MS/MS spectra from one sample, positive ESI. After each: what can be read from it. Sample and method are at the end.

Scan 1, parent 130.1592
130.1592|1.000 "C8H20N+ (precursor)",
88.1123|0.580 "C5H14N+",
74.0966|0.083 "C4H12N+"
Best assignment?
Composition C8H20N+; not identified further. Class: Organonitrogen compounds. Eluted at 757 s. CE 30.

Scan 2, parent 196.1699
196.1698|1.000 "C12H22NO+ (precursor)",
95.0856|0.007 "C7H11+",
84.0446|0.008 "C4H6NO+",
81.0699|0.005 "C6H9+"
What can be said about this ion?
Composition C12H22NO+; not identified further. Eluted at 757 s. CE 30.

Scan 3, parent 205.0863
149.0235|1.000 "C8H5O3+",
121.0287|0.020
Annotation?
Composition C12H13O3+; not identified further. Eluted at 757 s. CE 30.
Possible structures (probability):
  Monobutyl phthalate, CCCCOC(=O)c1ccccc1C(=O)O as [M+H-H2O]+: 0.11
  4-acetyl-2-prop-2-enoxybenzaldehyde, C=CCOc1cc(C(C)=O)ccc1C=O as [M+H]+: 0.03
  other: 0.86

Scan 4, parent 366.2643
88.1122|1.000 "C5H14N+"
What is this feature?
Composition C21H36NO4+; not identified further. Eluted at 757 s. CE 30.

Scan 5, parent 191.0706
149.0235|1.000 "C8H5O3+",
121.0286|0.023
Identity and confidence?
Composition C11H11O3+; not identified further. Eluted at 758 s. CE 30.
Possible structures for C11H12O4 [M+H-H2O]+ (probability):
  2-propoxycarbonylbenzoic acid, CCCOC(=O)c1ccccc1C(=O)O: 0.30
  other: 0.70

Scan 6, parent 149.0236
149.0235|1.000 "C8H5O3+ (precursor)",
121.0396|0.061,
121.0285|0.232 "C7H5O2+",
111.0440|0.014,
108.9397|0.006,
93.0335|0.027 "C6H5O+"
Annotation?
Composition C8H5O3+; not identified further. Eluted at 759 s. CE 30.

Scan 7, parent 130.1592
130.1591|1.000 "C8H20N+ (precursor)",
88.1122|0.569 "C5H14N+",
86.0968|0.015,
74.0965|0.132 "C4H12N+"
Which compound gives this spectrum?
Composition C8H20N+; not identified further. Class: Organonitrogen compounds. Eluted at 759 s. CE 30.

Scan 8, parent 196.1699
196.1698|1.000 "C12H22NO+ (precursor)",
95.0857|0.008 "C7H11+",
84.0446|0.007 "C4H6NO+",
81.0699|0.006 "C6H9+"
Annotation?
Composition C12H22NO+; not identified further. Eluted at 759 s. CE 30.

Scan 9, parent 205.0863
149.0235|1.000 "C8H5O3+"
Best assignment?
Composition C12H13O3+; not identified further. Eluted at 760 s. CE 30.

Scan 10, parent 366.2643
88.1122|1.000 "C5H14N+"
Identity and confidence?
Composition C21H36NO4+; not identified further. Eluted at 760 s. CE 30.

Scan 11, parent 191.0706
149.0235|1.000 "C8H5O3+",
121.0286|0.024
Annotation?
Composition C11H11O3+; not identified further. Eluted at 761 s. CE 30.
Possible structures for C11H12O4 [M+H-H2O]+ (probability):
  2-propoxycarbonylbenzoic acid, CCCOC(=O)c1ccccc1C(=O)O: 0.40
  other: 0.60

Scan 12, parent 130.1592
130.1591|1.000 "C8H20N+ (precursor)",
88.1122|0.583 "C5H14N+",
86.0968|0.016,
74.0965|0.120 "C4H12N+"
Best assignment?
Composition C8H20N+; not identified further. Class: Organonitrogen compounds. Eluted at 762 s. CE 30.

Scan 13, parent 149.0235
149.0235|1.000 "C8H5O3+ (precursor)",
121.0395|0.050,
121.0284|0.230 "C7H5O2+",
111.0439|0.008,
93.0334|0.032 "C6H5O+"
Annotation?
Composition C8H5O3+; not identified further. Eluted at 762 s. CE 30.

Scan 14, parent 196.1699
196.1697|1.000 "C12H22NO+ (precursor)",
95.0855|0.008 "C7H11+",
84.0444|0.009 "C4H6NO+",
81.0699|0.007 "C6H9+"
Annotation?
Composition C12H22NO+; not identified further. Eluted at 762 s. CE 30.

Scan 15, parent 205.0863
149.0235|1.000 "C8H5O3+"
Identity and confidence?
Composition C12H13O3+; not identified further. May be an in-source fragment. Eluted at 762 s. CE 30.

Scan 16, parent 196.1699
196.1698|1.000 "C12H22NO+ (precursor)",
95.0856|0.009 "C7H11+",
84.0445|0.006 "C4H6NO+",
81.0698|0.007 "C6H9+"
Annotation?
Composition C12H22NO+; not identified further. Eluted at 764 s. CE 30.

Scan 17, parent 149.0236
149.0235|1.000 "C8H5O3+ (precursor)",
128.1339|0.007,
121.0395|0.071,
121.0285|0.233 "C7H5O2+",
111.0440|0.011,
93.0336|0.027 "C6H5O+"
Identity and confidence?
Composition C8H5O3+; not identified further. Eluted at 765 s. CE 30.

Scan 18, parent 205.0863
149.0235|1.000 "C8H5O3+"
Annotation?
Composition C12H13O3+; not identified further. May be an in-source fragment. Eluted at 765 s. CE 30.

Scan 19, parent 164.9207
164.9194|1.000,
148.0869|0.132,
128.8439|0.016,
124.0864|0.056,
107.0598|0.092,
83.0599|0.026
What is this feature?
No annotation. Eluted at 767 s. CE 30.

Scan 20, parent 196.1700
196.1698|1.000 "C12H22NO+ (precursor)",
95.0857|0.009 "C7H11+",
84.0445|0.008 "C4H6NO+",
81.0700|0.006 "C6H9+"
Identity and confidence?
Composition C12H22NO+; not identified further. Eluted at 767 s. CE 30.

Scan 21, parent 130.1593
130.1592|1.000 "C8H20N+ (precursor)",
88.1122|0.582 "C5H14N+",
84.0446|0.012,
74.0964|0.130 "C4H12N+"
What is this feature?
Composition C8H20N+; not identified further. Class: Organonitrogen compounds. Eluted at 767 s. CE 30.

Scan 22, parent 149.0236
149.0235|1.000 "C8H5O3+ (precursor)",
121.0394|0.059,
121.0284|0.237 "C7H5O2+",
111.0440|0.015,
93.0336|0.028 "C6H5O+"
Identity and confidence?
Composition C8H5O3+; not identified further. Eluted at 768 s. CE 30.

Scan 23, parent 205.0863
149.0235|1.000 "C8H5O3+",
121.0287|0.021
What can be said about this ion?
Composition C12H13O3+; not identified further. Eluted at 768 s. CE 30.
Possible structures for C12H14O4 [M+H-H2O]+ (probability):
  Diethyl phthalate, CCOC(=O)c1ccccc1C(=O)OCC: 0.27
  other: 0.73

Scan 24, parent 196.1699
196.1698|1.000 "C12H22NO+ (precursor)",
95.0858|0.008 "C7H11+",
84.0444|0.008 "C4H6NO+",
81.0702|0.008 "C6H9+"
Which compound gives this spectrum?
Composition C12H22NO+; not identified further. Eluted at 769 s. CE 30.

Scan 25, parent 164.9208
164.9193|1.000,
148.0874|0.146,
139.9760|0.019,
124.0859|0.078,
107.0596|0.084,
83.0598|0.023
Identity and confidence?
Not annotated. Eluted at 770 s. CE 30.

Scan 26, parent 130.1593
130.1592|1.000 "C8H20N+ (precursor)",
88.1122|0.536 "C5H14N+",
85.9124|0.012,
84.0444|0.013,
74.0965|0.118 "C4H12N+"
Best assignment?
Composition C8H20N+; not identified further. Class: Organonitrogen compounds. Eluted at 770 s. CE 30.

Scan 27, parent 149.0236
149.0235|1.000 "C8H5O3+ (precursor)",
121.0395|0.049,
121.0284|0.247 "C7H5O2+",
111.0445|0.014,
98.1324|0.009,
93.0335|0.016 "C6H5O+",
74.9560|0.008,
74.9515|0.008
Which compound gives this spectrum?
Composition C8H5O3+; not identified further. Eluted at 770 s. CE 30.

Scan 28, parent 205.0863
149.0235|1.000 "C8H5O3+",
90.9766|0.020
Which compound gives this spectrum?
Composition C12H13O3+; not identified further. Eluted at 771 s. CE 30.

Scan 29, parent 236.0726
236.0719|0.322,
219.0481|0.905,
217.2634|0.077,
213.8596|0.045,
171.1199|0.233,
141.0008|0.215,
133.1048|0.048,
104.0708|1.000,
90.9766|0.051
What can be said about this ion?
Unassigned. Eluted at 771 s. CE 30.

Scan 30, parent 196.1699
196.1698|1.000 "C12H22NO+ (precursor)",
95.0858|0.008 "C7H11+",
84.0444|0.008 "C4H6NO+",
81.0700|0.007 "C6H9+"
What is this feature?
Composition C12H22NO+; not identified further. Eluted at 772 s. CE 30.

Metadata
Organism or sample type: Arabidopsis thaliana
MS platform: Thermo Q Exactive HF hybrid Orbitrap
Sample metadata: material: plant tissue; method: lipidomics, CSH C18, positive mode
Data set: Arabidopsis Nit1 knockout metabolomics
